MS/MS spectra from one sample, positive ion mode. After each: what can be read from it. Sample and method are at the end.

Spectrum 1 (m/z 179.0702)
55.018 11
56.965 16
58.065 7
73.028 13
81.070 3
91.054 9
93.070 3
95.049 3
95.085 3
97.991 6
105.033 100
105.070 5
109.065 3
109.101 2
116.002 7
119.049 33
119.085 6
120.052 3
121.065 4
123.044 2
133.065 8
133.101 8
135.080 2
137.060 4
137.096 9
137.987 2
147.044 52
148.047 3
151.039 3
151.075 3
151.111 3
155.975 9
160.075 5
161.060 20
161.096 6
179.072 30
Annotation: Likely formula C10H10O3 ([M+H]+, ion C10H11O3+). RT = 95 s.
Annotated peaks: 55.018: C3H3O+ (loss of C7H8O2); 73.028: C3H5O2+ (loss of C7H6O); 91.054: C7H7+ (loss of C3H4O3); 105.033: C7H5O+ (loss of C3H6O2); 105.070: C8H9+ (loss of C2H2O3); 119.049: C8H7O+ (loss of C2H4O2); 121.065: C8H9O+ (loss of C2H2O2); 133.065: C9H9O+ (loss of CH2O2); 147.044: C9H7O2+ (loss of CH4O); 161.060: C10H9O2+ (loss of H2O); 179.072: C10H11O3+ precursor

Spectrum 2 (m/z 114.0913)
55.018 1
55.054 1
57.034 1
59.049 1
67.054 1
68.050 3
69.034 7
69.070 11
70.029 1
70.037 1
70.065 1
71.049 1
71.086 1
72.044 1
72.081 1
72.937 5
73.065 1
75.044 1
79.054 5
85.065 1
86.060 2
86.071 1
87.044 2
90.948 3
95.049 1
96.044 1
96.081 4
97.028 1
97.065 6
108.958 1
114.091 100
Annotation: Composition C6H12NO+; not identified further. RT = 90 s.
Annotated peaks: 55.018: C3H3O+ (loss of C3H9N); 55.054: C4H7+ (loss of C2H5NO); 57.034: C3H5O+ (loss of C3H7N); 59.049: C3H7O+ (loss of C3H5N); 67.054: C5H7+ (loss of CH5NO); 68.050: C4H6N+ (loss of C2H6O); 69.034: C4H5O+ (loss of C2H7N); 69.070: C5H9+ (loss of CH3NO); 70.029: C3H4NO+ (loss of C3H8); 70.065: C4H8N+ (loss of C2H4O); 71.049: C4H7O+ (loss of C2H5N); 71.086: C5H11+ (loss of HNCO); 72.044: C3H6NO+ (loss of C3H6); 72.081: C4H10N+ (loss of C2H2O); 73.065: C4H9O+ (loss of C2H3N); 79.054: C6H7+ (loss of H2O + NH3); 85.065: C5H9O+ (loss of CH3N); 86.060: C4H8NO+ (loss of C2H4); 96.081: C6H10N+ (loss of H2O); 97.065: C6H9O+ (loss of NH3); 114.091: C6H12NO+ precursor

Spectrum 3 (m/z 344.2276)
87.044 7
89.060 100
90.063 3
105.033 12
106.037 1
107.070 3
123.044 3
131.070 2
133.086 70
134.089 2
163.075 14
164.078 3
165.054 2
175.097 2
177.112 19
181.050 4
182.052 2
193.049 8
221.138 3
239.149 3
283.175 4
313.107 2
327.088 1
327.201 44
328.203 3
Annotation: C14H30O8, seen as [M+NH4]+; assigned to heptaethylene glycol, OCCOCCOCCOCCOCCOCCOCCO. Likely class: Organooxygen compounds. RT = 103 s.
Possible structures for C14H30O8 [M+NH4]+ (probability): heptaethylene glycol, OCCOCCOCCOCCOCCOCCOCCO 0.94; none of these 0.06
Annotated peaks: 87.044: C4H7O2+; 89.060: C4H9O2+ (piece *CCOCCO); 105.033: C7H5O+; 133.086: C6H13O3+ (piece *CCOCCOCCO); 163.075: C10H11O2+ (loss of C4H23NO6); 177.112: C8H17O4+ (piece *CCOCCOCCOCCO); 283.175: C12H27O7+ (piece *OCCOCCOCCOCCOCCOCCO); 327.201: C14H31O8+ (loss of NH3)

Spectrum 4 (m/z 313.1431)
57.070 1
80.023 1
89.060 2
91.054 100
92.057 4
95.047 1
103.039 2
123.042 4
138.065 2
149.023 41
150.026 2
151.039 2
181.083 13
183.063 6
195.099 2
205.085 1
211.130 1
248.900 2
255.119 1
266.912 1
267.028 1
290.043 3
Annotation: [M+H]+ of C19H20O4: Benzyl butyl phthalate, CCCCOC(=O)c1ccccc1C(=O)OCc1ccccc1, or an isomer much like it. Likely class: Benzene and substituted derivatives. RT = 107 s.
Possible structures for C19H20O4 [M+H]+ (probability): Benzyl butyl phthalate, CCCCOC(=O)c1ccccc1C(=O)OCc1ccccc1 0.46; none of these 0.54
Annotated peaks: 91.054: C7H7+; 149.023: C8H5O3+ (loss of C11H16O)

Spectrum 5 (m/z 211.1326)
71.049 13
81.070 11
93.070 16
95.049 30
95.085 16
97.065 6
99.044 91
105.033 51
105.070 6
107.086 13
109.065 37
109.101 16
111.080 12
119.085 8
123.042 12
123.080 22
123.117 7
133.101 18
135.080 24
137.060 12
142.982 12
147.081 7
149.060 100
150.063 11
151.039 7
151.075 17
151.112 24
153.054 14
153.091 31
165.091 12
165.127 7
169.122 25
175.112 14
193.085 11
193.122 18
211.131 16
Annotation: Composition C12H19O3+; not identified further. RT = 109 s.
Annotated peaks: 71.049: C4H7O+ (loss of C8H12O2); 81.070: C6H9+ (loss of C6H10O3); 93.070: C7H9+ (loss of C5H10O3); 95.049: C6H7O+ (loss of C6H12O2); 95.085: C7H11+ (loss of C5H8O3); 97.065: C6H9O+ (loss of C6H10O2); 99.044: C5H7O2+ (loss of C7H12O); 105.033: C7H5O+ (loss of C5H14O2); 105.070: C8H9+ (loss of C4H10O3); 107.086: C8H11+ (loss of C4H8O3); 109.065: C7H9O+ (loss of C5H10O2); 109.101: C8H13+ (loss of C4H6O3); 111.080: C7H11O+ (loss of C5H8O2); 119.085: C9H11+ (loss of C3H8O3); 123.080: C8H11O+ (loss of C4H8O2); 123.117: C9H15+ (loss of C3H4O3); 133.101: C10H13+ (loss of C2H6O3); 135.080: C9H11O+ (loss of C3H8O2); 137.060: C8H9O2+ (loss of C4H10O); 147.081: C10H11O+ (loss of C2H8O2); 149.060: C9H9O2+ (loss of C3H10O); 151.075: C9H11O2+ (loss of C3H8O); 151.112: C10H15O+ (loss of C2H4O2); 153.054: C8H9O3+ (loss of C4H10); 153.091: C9H13O2+ (loss of C3H6O); 165.091: C10H13O2+ (loss of C2H6O); 165.127: C11H17O+ (loss of CH2O2); 169.122: C10H17O2+ (loss of C2H2O); 175.112: C12H15O+ (loss of 2 H2O); 193.122: C12H17O2+ (loss of H2O); 211.131: C12H19O3+ precursor

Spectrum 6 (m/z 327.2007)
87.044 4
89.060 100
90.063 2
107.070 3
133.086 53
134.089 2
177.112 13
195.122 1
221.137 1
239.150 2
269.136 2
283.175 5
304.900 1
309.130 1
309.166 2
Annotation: Composition C14H31O8+; not identified further. Likely class: Organooxygen compounds. RT = 117 s.
Annotated peaks: 89.060: C4H9O2+; 133.086: C6H13O3+ (loss of C8H18O5); 177.112: C8H17O4+ (loss of C6H14O4); 283.175: C12H27O7+ (loss of C2H4O)

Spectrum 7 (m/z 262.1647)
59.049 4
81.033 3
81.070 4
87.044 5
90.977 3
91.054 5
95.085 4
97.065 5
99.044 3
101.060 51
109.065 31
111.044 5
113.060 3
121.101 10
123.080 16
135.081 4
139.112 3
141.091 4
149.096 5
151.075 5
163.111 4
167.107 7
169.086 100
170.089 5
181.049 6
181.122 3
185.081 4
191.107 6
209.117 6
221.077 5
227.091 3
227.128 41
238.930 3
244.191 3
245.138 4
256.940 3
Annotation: Likely formula C12H20O5 ([M+NH4]+, ion C12H24NO5+). RT = 102 s.
Annotated peaks: 81.070: C6H9+ (loss of C6H15NO5); 87.044: C4H7O2+ (loss of C8H17NO3); 91.054: C7H7+ (loss of C5H17NO5); 95.085: C7H11+ (loss of C5H13NO5); 97.065: C6H9O+ (loss of C6H15NO4); 101.060: C5H9O2+ (loss of C7H15NO3); 109.065: C7H9O+ (loss of C5H15NO4); 111.044: C6H7O2+ (loss of C6H17NO3); 121.101: C9H13+ (loss of C3H11NO5); 123.080: C8H11O+ (loss of C4H13NO4); 149.096: C10H13O+ (loss of C2H11NO4); 151.075: C9H11O2+ (loss of C3H13NO3); 167.107: C10H15O2+ (loss of C2H9NO3); 169.086: C9H13O3+ (loss of C3H11NO2); 185.081: C9H13O4+ (loss of C3H11NO); 191.107: C12H15O2+ (loss of H9NO3); 209.117: C12H17O3+ (loss of 2 H2O + NH3); 227.128: C12H19O4+ (loss of H2O + NH3)

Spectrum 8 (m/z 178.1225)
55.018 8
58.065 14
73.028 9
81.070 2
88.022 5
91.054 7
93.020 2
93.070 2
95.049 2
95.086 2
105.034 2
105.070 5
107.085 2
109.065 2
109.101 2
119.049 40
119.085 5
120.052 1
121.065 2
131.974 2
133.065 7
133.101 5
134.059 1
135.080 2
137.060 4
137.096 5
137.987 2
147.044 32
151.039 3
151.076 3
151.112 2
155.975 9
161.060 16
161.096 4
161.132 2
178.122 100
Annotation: Composition C11H16NO+; not identified further. RT = 116 s.
Possible structures for C11H16NO [M]+ (probability): trimethyl(phenacyl)azanium, C[N+](C)(C)CC(=O)c1ccccc1 0.33; none of these 0.67
Annotated peaks: 55.018: C3H3O+ (loss of C8H13N); 58.065: C3H8N+ (loss of C8H8O); 81.070: C6H9+ (loss of C5H7NO); 91.054: C7H7+ (loss of C4H9NO); 93.070: C7H9+ (loss of C4H7NO); 95.049: C6H7O+ (loss of C5H9N); 95.086: C7H11+ (loss of C4H5NO); 105.034: C7H5O+ (loss of C4H11N); 105.070: C8H9+ (loss of C3H7NO); 109.065: C7H9O+ (loss of C4H7N); 109.101: C8H13+ (loss of C3H3NO); 119.049: C8H7O+ (loss of C3H9N); 119.085: C9H11+ (loss of C2H5NO); 121.065: C8H9O+ (loss of C3H7N); 133.065: C9H9O+ (loss of C2H7N); 133.101: C10H13+ (loss of CH3NO); 135.080: C9H11O+ (loss of C2H5N); 137.096: C9H13O+ (loss of C2H3N); 161.096: C11H13O+ (loss of NH3); 178.122: C11H16NO+ precursor

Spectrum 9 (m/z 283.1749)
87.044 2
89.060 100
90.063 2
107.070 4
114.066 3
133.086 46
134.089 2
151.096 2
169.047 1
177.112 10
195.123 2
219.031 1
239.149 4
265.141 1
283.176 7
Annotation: Putatively Hexaethylene glycol (C12H26O7, [M+H]+): O(CCO)CCOCCOCCOCCOCCO. Compound class: Organooxygen compounds. RT = 94 s.
Annotated peaks: 87.044: C4H7O2+ (loss of C8H20O5); 89.060: C4H9O2+ (piece *CCOCCO); 133.086: C6H13O3+ (piece *CCOCCOCCO); 151.096: C6H15O4+ (piece *OCCOCCOCCO); 177.112: C8H17O4+ (piece *CCOCCOCCOCCO); 195.123: C8H19O5+ (piece *OCCOCCOCCOCCO); 239.149: C10H23O6+ (loss of C2H4O); 283.176: C12H27O7+ precursor

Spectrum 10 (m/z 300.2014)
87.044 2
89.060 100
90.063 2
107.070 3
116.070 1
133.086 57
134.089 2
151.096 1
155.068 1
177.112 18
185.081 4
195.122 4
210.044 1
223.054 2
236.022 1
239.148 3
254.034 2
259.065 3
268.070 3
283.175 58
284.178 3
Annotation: C12H26O7, seen as [M+NH4]+; assigned to Hexaethylene glycol, OCCOCCOCCOCCOCCOCCO. RT = 86 s.
Possible structures for C12H26O7 [M+NH4]+ (probability): Hexaethylene glycol, OCCOCCOCCOCCOCCOCCO 0.94; none of these 0.06
Annotated peaks: 89.060: C4H9O2+ (piece *CCOCCO); 133.086: C6H13O3+ (piece *CCOCCOCCO); 283.175: C12H27O7+ (loss of NH3)

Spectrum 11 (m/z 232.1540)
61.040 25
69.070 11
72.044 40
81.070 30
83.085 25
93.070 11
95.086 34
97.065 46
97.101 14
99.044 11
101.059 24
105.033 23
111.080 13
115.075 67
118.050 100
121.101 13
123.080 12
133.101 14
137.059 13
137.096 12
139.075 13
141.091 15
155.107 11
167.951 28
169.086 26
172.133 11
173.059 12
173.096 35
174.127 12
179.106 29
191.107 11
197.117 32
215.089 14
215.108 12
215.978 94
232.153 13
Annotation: Composition C11H22NO4+; not identified further. RT = 117 s.
Annotated peaks: 69.070: C5H9+ (loss of C6H13NO4); 81.070: C6H9+ (loss of C5H13NO4); 83.085: C6H11+ (loss of C5H11NO4); 93.070: C7H9+ (loss of C4H13NO4); 95.086: C7H11+ (loss of C4H11NO4); 97.065: C6H9O+ (loss of C5H13NO3); 97.101: C7H13+ (loss of C4H9NO4); 99.044: C5H7O2+ (loss of C6H15NO2); 101.059: C5H9O2+ (loss of C6H13NO2); 105.033: C7H5O+ (loss of C4H17NO3); 111.080: C7H11O+ (loss of C4H11NO3); 115.075: C6H11O2+ (loss of C5H11NO2); 121.101: C9H13+ (loss of C2H9NO4); 123.080: C8H11O+ (loss of C3H11NO3); 133.101: C10H13+ (loss of CH9NO4); 137.059: C8H9O2+ (loss of C3H13NO2); 137.096: C9H13O+ (loss of C2H9NO3); 139.075: C8H11O2+ (loss of C3H11NO2); 141.091: C8H13O2+ (loss of C3H9NO2); 155.107: C9H15O2+ (loss of C2H7NO2); 169.086: C9H13O3+ (loss of C2H9NO); 172.133: C9H18NO2+ (loss of C2H4O2); 179.106: C11H15O2+ (loss of 2 H2O + NH3); 197.117: C11H17O3+ (loss of H2O + NH3); 232.153: C11H22NO4+ precursor

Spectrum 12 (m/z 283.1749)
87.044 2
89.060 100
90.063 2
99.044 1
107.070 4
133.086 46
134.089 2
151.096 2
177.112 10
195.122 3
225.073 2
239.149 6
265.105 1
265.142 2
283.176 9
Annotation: Level 2: Hexaethylene glycol | C12H26O7 | [M+H]+ | OCCOCCOCCOCCOCCOCCO A positional isomer or stereoisomer could give the same spectrum. RT = 72 s.
Annotated peaks: 87.044: C4H7O2+ (loss of C8H20O5); 89.060: C4H9O2+ (piece *CCOCCO); 133.086: C6H13O3+ (piece *CCOCCOCCO); 151.096: C6H15O4+ (piece *OCCOCCOCCO); 177.112: C8H17O4+ (piece *CCOCCOCCOCCO); 195.122: C8H19O5+ (piece *OCCOCCOCCOCCO); 239.149: C10H23O6+ (loss of C2H4O); 283.176: C12H27O7+ precursor

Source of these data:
Source given for the study: built environment
Mass spectrometer: Q Exactive
Run details: method: C18 positive ESI Q Exactive Plus; extract: 50% ethanol; surface location: floor_by_exit; material: cloth surface swab; setting: research building
Data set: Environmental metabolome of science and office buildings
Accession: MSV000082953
